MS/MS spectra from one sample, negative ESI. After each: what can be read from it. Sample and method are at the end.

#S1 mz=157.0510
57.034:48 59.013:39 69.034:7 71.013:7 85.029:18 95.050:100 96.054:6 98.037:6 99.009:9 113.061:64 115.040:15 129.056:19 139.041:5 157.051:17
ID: Ion formula C7H9O4-; adduct and structure open. (p = 1.00).

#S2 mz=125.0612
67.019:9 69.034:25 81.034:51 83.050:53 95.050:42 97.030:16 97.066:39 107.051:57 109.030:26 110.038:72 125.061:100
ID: C7H9O2-; most likely C7H10O2 as [M-H]-. No structure assigned. (p = 0.97).
Chance of each structure for C7H10O2 [M-H]-: 3,4-Dimethyl-1,2-cyclopentanedione, CC1CC(=O)C(=O)C1C 7%; 3-(hydroxymethyl)-2-methylcyclopent-2-en-1-one, CC1=C(CO)CCC1=O 6%; CCC1=C(O)C(=O)CC1 4%; 2-(hydroxymethylidene)-5-methylcyclopentan-1-one, CC1CCC(=CO)C1=O 4%; 2-(Hydroxymethyl)-3-methylcyclopent-2-en-1-one, CC1=C(CO)C(=O)CC1 4%; not listed 75%

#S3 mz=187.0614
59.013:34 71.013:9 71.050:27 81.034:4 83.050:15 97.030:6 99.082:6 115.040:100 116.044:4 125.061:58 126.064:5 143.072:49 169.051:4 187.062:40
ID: Ion formula C8H11O5-; adduct and structure open. Likely class: Keto acids and derivatives. (p = 1.00).

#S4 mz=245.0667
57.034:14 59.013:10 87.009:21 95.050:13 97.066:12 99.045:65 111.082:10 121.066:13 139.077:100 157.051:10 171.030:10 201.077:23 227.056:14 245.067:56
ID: Ion formula C10H13O7-; adduct and structure open. (p = 1.00).

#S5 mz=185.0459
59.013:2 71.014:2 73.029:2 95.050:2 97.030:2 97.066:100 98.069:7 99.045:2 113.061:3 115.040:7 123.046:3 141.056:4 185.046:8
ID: Ion formula C8H9O5-; adduct and structure open. (p = 1.00).

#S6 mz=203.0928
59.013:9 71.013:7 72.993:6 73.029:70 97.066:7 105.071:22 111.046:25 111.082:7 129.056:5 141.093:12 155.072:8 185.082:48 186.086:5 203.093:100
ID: C9H15O5-; most likely C9H16O5 as [M-H]-. No structure assigned. (p = 0.96).

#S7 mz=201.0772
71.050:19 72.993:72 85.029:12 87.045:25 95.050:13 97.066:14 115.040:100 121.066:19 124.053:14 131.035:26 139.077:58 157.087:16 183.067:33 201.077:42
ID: Ion formula C9H13O5-; adduct and structure open. (p = 1.00).

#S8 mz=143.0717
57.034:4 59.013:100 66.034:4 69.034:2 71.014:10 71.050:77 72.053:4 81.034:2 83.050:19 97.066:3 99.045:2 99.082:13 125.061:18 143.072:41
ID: Ion formula C7H11O3-; adduct and structure open. Likely class: Fatty Acyls. (p = 1.00).
